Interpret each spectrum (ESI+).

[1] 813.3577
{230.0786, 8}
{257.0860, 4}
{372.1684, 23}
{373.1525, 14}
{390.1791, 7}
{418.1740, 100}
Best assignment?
Not annotated. Observed at 499 s.

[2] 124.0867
{42.0330, 12} C2H4N+ (C4H6N2 lost)
{66.0332, 1} C4H4N+ (C2H6N2 lost)
{83.0602, 11} C4H7N2+ (C2H3N lost)
{107.0586, 2}
{124.0867, 100} C6H10N3+ (precursor)
What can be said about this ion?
Ion formula C6H10N3+; adduct and structure open. Observed at 486 s.

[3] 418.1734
{134.0961, 11} C9H12N+
{162.0910, 7} C10H12NO+
{202.0836, 3} C10H13NNaO2+
{211.0842, 13} C11H12N2NaO+
{212.0683, 6} C11H11NNaO2+
{230.0785, 47} C11H13NNaO3+ (C11H12N2O lost)
{257.0884, 7} C12H14N2NaO3+ (C10H11NO lost)
{329.1618, 4} C20H22N2NaO+ (C2H3NO3 lost)
{345.1561, 6} C20H22N2NaO2+ (C2H3NO2 lost)
{372.1678, 54} C21H23N3NaO2+ (CH2O2 lost)
{373.1528, 40} C21H22N2NaO3+ (CH3NO lost)
{390.1787, 31} C21H25N3NaO3+ (CO lost)
{391.1676, 5}
{418.1739, 100} C22H25N3NaO4+ (precursor)
Best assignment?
Ion C22H25N3NaO4+, likely [M+Na]+ of C22H25N3O4; structure open. Class: Carboxylic acids and derivatives. Observed at 497 s.

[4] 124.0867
{42.0336, 64} C2H4N+ (C4H6N2 lost)
{55.9347, 8}
{59.0602, 6} C2H7N2+ (C4H3N lost)
{66.0335, 9} C4H4N+ (C2H6N2 lost)
{67.9336, 14}
{81.9359, 4}
{83.0602, 35} C4H7N2+ (C2H3N lost)
{107.0606, 17} C6H7N2+ (NH3 lost)
{124.0864, 100} C6H10N3+ (precursor)
What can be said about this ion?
Ion formula C6H10N3+; adduct and structure open. Observed at 496 s.

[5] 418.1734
{134.0970, 20} C9H12N+
{162.0906, 8} C10H12NO+
{202.0823, 4}
{211.0836, 9} C11H12N2NaO+
{212.0680, 9} C11H11NNaO2+
{229.0944, 6} C11H14N2NaO2+ (C11H11NO2 lost)
{230.0786, 33} C11H13NNaO3+ (C11H12N2O lost)
{257.0876, 4}
{282.0960, 3}
{345.1574, 5}
{372.1692, 60} C21H23N3NaO2+ (CH2O2 lost)
{373.1525, 54} C21H22N2NaO3+ (CH3NO lost)
{390.1799, 32} C21H25N3NaO3+ (CO lost)
{418.1739, 100} C22H25N3NaO4+ (precursor)
Identity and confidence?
Ion C22H25N3NaO4+, likely [M+Na]+ of C22H25N3O4; structure open. Observed at 495 s.

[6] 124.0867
{42.0337, 100} C2H4N+ (C4H6N2 lost)
{66.0345, 16} C4H4N+ (C2H6N2 lost)
{67.9348, 4}
{83.0610, 70} C4H7N2+ (C2H3N lost)
{107.0602, 3}
{124.0871, 87} C6H10N3+ (precursor)
What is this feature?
Ion formula C6H10N3+; adduct and structure open. Observed at 509 s.

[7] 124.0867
{42.0335, 92} C2H4N+ (C4H6N2 lost)
{58.0646, 8} C3H8N+ (C3H2N2 lost)
{59.0597, 4}
{67.9347, 15}
{83.0604, 100} C4H7N2+ (C2H3N lost)
{107.0601, 3}
{124.0869, 75} C6H10N3+ (precursor)
Identity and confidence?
Ion formula C6H10N3+; adduct and structure open. Observed at 478 s.

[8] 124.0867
{42.0334, 100} C2H4N+ (C4H6N2 lost)
{66.0334, 6} C4H4N+ (C2H6N2 lost)
{83.0603, 50} C4H7N2+ (C2H3N lost)
{109.0628, 8}
{124.0865, 53} C6H10N3+ (precursor)
Identity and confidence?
Ion formula C6H10N3+; adduct and structure open. Observed at 476 s.

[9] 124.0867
{42.0331, 100} C2H4N+ (C4H6N2 lost)
{44.0561, 6}
{83.0606, 66} C4H7N2+ (C2H3N lost)
{94.9801, 4}
{107.0599, 8} C6H7N2+ (NH3 lost)
{122.0509, 5}
{124.0865, 71} C6H10N3+ (precursor)
Identity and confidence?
Ion formula C6H10N3+; adduct and structure open. Observed at 487 s.

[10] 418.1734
{134.0965, 15} C9H12N+
{162.0914, 4} C10H12NO+
{211.0836, 15} C11H12N2NaO+
{212.0677, 5} C11H11NNaO2+
{229.0941, 8} C11H14N2NaO2+ (C11H11NO2 lost)
{230.0787, 41} C11H13NNaO3+ (C11H12N2O lost)
{257.0909, 8} C14H13N2O3+ (C8H12NNaO lost)
{329.1634, 8} C22H21N2O+ (H4NNaO3 lost)
{345.1568, 8} C20H22N2NaO2+ (C2H3NO2 lost)
{372.1683, 56} C21H23N3NaO2+ (CH2O2 lost)
{373.1533, 47} C21H22N2NaO3+ (CH3NO lost)
{390.1787, 33} C21H25N3NaO3+ (CO lost)
{391.1616, 4} C21H24N2NaO4+ (HCN lost)
{418.1744, 100} C22H25N3NaO4+ (precursor)
Which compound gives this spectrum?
Ion C22H25N3NaO4+, likely [M+Na]+ of C22H25N3O4; structure open. Observed at 498 s.

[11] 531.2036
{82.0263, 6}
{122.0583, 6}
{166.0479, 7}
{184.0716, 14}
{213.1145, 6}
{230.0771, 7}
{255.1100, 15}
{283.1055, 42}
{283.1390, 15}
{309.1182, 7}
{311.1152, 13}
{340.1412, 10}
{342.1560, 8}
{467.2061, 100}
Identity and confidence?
Not annotated. Observed at 482 s.

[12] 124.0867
{42.0333, 92} C2H4N+ (C4H6N2 lost)
{43.0370, 9}
{55.9331, 7}
{66.0326, 10}
{67.9347, 3}
{77.0388, 11}
{83.0606, 87} C4H7N2+ (C2H3N lost)
{107.0614, 18}
{124.0870, 100} C6H10N3+ (precursor)
Which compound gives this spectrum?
Ion formula C6H10N3+; adduct and structure open. Observed at 504 s.

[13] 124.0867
{42.0334, 100} C2H4N+ (C4H6N2 lost)
{51.9402, 5}
{67.9350, 19}
{79.0539, 8}
{106.0555, 10}
Best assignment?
Ion C6H10N3+, likely [M+H]+ of C6H9N3; structure open. Observed at 490 s.
Candidates for C6H9N3 [M+H]+, with the chance of each: 2,4,6-trimethyl-1,3,5-triazine, Cc1nc(C)nc(C)n1, p=0.18; 2-amino-4,6-dimethylpyrimidine, Cc1cc(C)nc(N)n1, p=0.05; Cyanomethine, Cc1cc(N)nc(C)n1, p=0.04; something else, p=0.73

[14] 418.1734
{134.0966, 23} C9H12N+
{152.9967, 4}
{162.0905, 12} C10H12NO+
{211.0823, 11} C10H13NO4+•
{229.0953, 8} C11H14N2NaO2+ (C11H11NO2 lost)
{230.0771, 36} C11H13NNaO3+ (C11H12N2O lost)
{257.0874, 7}
{329.1613, 2}
{345.1567, 8} C20H22N2NaO2+ (C2H3NO2 lost)
{351.1703, 2} C21H23N2O3+ (CH2NNaO lost)
{372.1675, 58} C21H23N3NaO2+ (CH2O2 lost)
{373.1534, 52}
{390.1783, 27} C21H25N3NaO3+ (CO lost)
{418.1729, 100} C22H25N3NaO4+ (precursor)
What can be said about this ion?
Ion C22H25N3NaO4+, likely [M+Na]+ of C22H25N3O4; structure open. Class: Carboxylic acids and derivatives. Observed at 502 s.

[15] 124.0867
{42.0336, 100} C2H4N+ (C4H6N2 lost)
{66.0345, 5} C4H4N+ (C2H6N2 lost)
{83.0603, 55} C4H7N2+ (C2H3N lost)
{107.0607, 30} C6H7N2+ (NH3 lost)
{109.0518, 7}
{124.0874, 79} C6H10N3+ (precursor)
Which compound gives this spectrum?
Ion formula C6H10N3+; adduct and structure open. Observed at 481 s.

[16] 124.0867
{42.0334, 68} C2H4N+ (C4H6N2 lost)
{55.9343, 7}
{66.0333, 7} C4H4N+ (C2H6N2 lost)
{78.0343, 9} C5H4N+ (CH6N2 lost)
{83.0601, 100} C4H7N2+ (C2H3N lost)
{107.0592, 8} C6H7N2+ (NH3 lost)
{109.0526, 6}
{124.0867, 82} C6H10N3+ (precursor)
Best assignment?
Ion formula C6H10N3+; adduct and structure open. Observed at 483 s.

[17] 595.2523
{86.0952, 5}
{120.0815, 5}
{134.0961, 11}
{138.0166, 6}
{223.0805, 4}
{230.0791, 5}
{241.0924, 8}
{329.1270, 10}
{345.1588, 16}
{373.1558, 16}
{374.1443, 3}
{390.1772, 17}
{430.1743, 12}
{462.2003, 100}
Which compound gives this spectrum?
Unknown. Observed at 511 s.

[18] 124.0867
{42.0332, 100} C2H4N+ (C4H6N2 lost)
{42.0671, 3}
{55.9364, 3}
{66.0323, 12}
{83.0603, 18} C4H7N2+ (C2H3N lost)
Identity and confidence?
Ion C6H10N3+, likely [M+H]+ of C6H9N3; structure open. Observed at 496 s.
Candidates for C6H9N3 [M+H]+, with the chance of each: 2,4,6-trimethyl-1,3,5-triazine, Cc1nc(C)nc(C)n1, p=0.15; Cyanomethine, Cc1cc(N)nc(C)n1, p=0.09; 2,5-dimethylpyrimidin-4-amine, Cc1ncc(C)c(N)n1, p=0.03; something else, p=0.73

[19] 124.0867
{42.0334, 60} C2H4N+ (C4H6N2 lost)
{42.0621, 2}
{47.9930, 2}
{55.9341, 5}
{66.0345, 4} C4H4N+ (C2H6N2 lost)
{67.9346, 3}
{80.0489, 3} C5H6N+ (CH4N2 lost)
{83.0599, 56} C4H7N2+ (C2H3N lost)
{107.0602, 8} C6H7N2+ (NH3 lost)
{124.0871, 100} C6H10N3+ (precursor)
What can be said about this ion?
Ion formula C6H10N3+; adduct and structure open. Observed at 492 s.

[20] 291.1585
{176.0455, 7}
{177.0542, 10} C10H9O3+ (C7H14O lost)
{189.0547, 10} C11H9O3+ (C6H14O lost)
{247.1331, 100} C15H19O3+ (C2H4O lost)
{273.1493, 17}
{291.1589, 54} C17H23O4+ (precursor)
What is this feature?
Ion C17H23O4+, likely [M+H]+ of C17H22O4; structure open. Observed at 482 s.

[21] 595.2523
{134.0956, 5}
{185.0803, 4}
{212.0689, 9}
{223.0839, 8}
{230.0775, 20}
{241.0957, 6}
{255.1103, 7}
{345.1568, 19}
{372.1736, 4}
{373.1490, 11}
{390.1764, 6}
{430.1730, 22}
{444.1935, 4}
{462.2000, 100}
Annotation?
Unknown. Observed at 502 s.

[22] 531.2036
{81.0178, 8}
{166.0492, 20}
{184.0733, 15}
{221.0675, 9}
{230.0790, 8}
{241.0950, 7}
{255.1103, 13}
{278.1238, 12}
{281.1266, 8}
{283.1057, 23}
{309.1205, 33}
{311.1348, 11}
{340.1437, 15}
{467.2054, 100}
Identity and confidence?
No annotation. Observed at 483 s.

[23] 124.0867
{41.9879, 4}
{42.0335, 100} C2H4N+ (C4H6N2 lost)
{42.0714, 3}
{55.9338, 3}
{66.0343, 3}
{83.0602, 51} C4H7N2+ (C2H3N lost)
{124.0867, 93} C6H10N3+ (precursor)
Which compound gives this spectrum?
Ion formula C6H10N3+; adduct and structure open. Observed at 500 s.

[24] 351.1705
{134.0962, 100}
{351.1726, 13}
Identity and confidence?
No confident match or formula. Observed at 508 s.

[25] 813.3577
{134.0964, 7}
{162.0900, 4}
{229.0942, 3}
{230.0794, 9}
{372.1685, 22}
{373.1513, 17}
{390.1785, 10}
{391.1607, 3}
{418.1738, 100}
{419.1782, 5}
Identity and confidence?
No confident match or formula. Observed at 498 s.

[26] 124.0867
{42.0333, 100} C2H4N+ (C4H6N2 lost)
{47.9946, 9}
{55.9342, 15}
{64.9801, 8}
{66.0330, 11} C4H4N+ (C2H6N2 lost)
{83.0607, 79} C4H7N2+ (C2H3N lost)
{124.0869, 89} C6H10N3+ (precursor)
What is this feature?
Ion formula C6H10N3+; adduct and structure open. Observed at 489 s.

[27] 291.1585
{67.0179, 4}
{91.0538, 4}
{130.0663, 5}
{134.0937, 4}
{149.0602, 5} C9H9O2+ (C8H14O2 lost)
{165.0600, 4}
{176.0462, 16} C10H8O3+•
{177.0535, 12} C10H9O3+ (C7H14O lost)
{189.0545, 16} C11H9O3+ (C6H14O lost)
{190.0625, 7}
{229.1225, 8} C15H17O2+ (C2H6O2 lost)
{247.1331, 100} C15H19O3+ (C2H4O lost)
{273.1476, 11} C17H21O3+ (H2O lost)
{291.1585, 82} C17H23O4+ (precursor)
Identity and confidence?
Ion C17H23O4+, likely [M+H]+ of C17H22O4; structure open. Observed at 483 s.

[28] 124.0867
{42.0336, 13} C2H4N+ (C4H6N2 lost)
{53.0394, 1} C4H5+ (C2H5N3 lost)
{55.9343, 2}
{56.9644, 1}
{82.9977, 2}
{83.0600, 19} C4H7N2+ (C2H3N lost)
{124.0869, 100} C6H10N3+ (precursor)
Identity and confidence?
Ion formula C6H10N3+; adduct and structure open. Class: Organonitrogen compounds. Observed at 478 s.

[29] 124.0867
{42.0332, 61} C2H4N+ (C4H6N2 lost)
{67.9349, 6}
{80.0487, 2}
{83.0597, 58} C4H7N2+ (C2H3N lost)
{107.0608, 6} C6H7N2+ (NH3 lost)
{124.0868, 100} C6H10N3+ (precursor)
Annotation?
Ion formula C6H10N3+; adduct and structure open. Observed at 491 s.

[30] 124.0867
{42.0331, 100} C2H4N+ (C4H6N2 lost)
{55.9346, 8}
{59.0299, 3}
{66.0332, 8} C4H4N+ (C2H6N2 lost)
{67.0377, 4}
{67.9367, 9}
{81.9366, 8}
{83.0601, 60} C4H7N2+ (C2H3N lost)
{107.0594, 13} C6H7N2+ (NH3 lost)
{108.0439, 6}
{124.0864, 94} C6H10N3+ (precursor)
Which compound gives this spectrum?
Ion formula C6H10N3+; adduct and structure open. Observed at 479 s.

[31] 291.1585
{43.0545, 4} C3H7+
{71.0859, 5} C5H11+
{130.0647, 6}
{161.0606, 7}
{177.0546, 18} C10H9O3+ (C7H14O lost)
{189.0547, 14} C11H9O3+ (C6H14O lost)
{190.0616, 5}
{191.0711, 5}
{205.0864, 6} C12H13O3+ (C5H10O lost)
{229.1188, 4}
{247.1334, 100} C15H19O3+ (C2H4O lost)
{249.1098, 4}
{273.1479, 8} C17H21O3+ (H2O lost)
{291.1588, 72} C17H23O4+ (precursor)
Identity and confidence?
Ion C17H23O4+, likely [M+H]+ of C17H22O4; structure open. Observed at 484 s.

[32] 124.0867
{42.0334, 91} C2H4N+ (C4H6N2 lost)
{56.0492, 7} C3H6N+ (C3H4N2 lost)
{68.9347, 8}
{83.0605, 61} C4H7N2+ (C2H3N lost)
{96.0817, 6}
{107.0605, 15} C6H7N2+ (NH3 lost)
{124.0872, 100} C6H10N3+ (precursor)
Annotation?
Ion formula C6H10N3+; adduct and structure open. Observed at 486 s.

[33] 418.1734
{134.0963, 32} C9H12N+
{162.0924, 12}
{188.0667, 7}
{211.0836, 37} C11H12N2NaO+
{212.0665, 19}
{230.0777, 54} C11H13NNaO3+ (C11H12N2O lost)
{282.0951, 8}
{345.1569, 17} C20H22N2NaO2+ (C2H3NO2 lost)
{372.1686, 89} C21H23N3NaO2+ (CH2O2 lost)
{373.1520, 64} C21H22N2NaO3+ (CH3NO lost)
{390.1786, 43} C21H25N3NaO3+ (CO lost)
{391.1560, 7}
{391.1826, 10}
{418.1750, 100} C22H25N3NaO4+ (precursor)
Best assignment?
Ion C22H25N3NaO4+, likely [M+Na]+ of C22H25N3O4; structure open. Class: Carboxylic acids and derivatives. Observed at 504 s.

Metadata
Organism: Aspergillus section Flavi
MS platform: Agilent Quadrupole Time-of-Flight LC/MS
Preparation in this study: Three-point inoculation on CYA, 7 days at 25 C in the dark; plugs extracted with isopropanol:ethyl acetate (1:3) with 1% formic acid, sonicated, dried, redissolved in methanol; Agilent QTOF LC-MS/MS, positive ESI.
Sample: time: 7 days; extract: isopropanol:ethyl acetate (1:3) with 1% formic acid; material: agar culture plugs; medium: Czapek yeast agar (CYA)
Data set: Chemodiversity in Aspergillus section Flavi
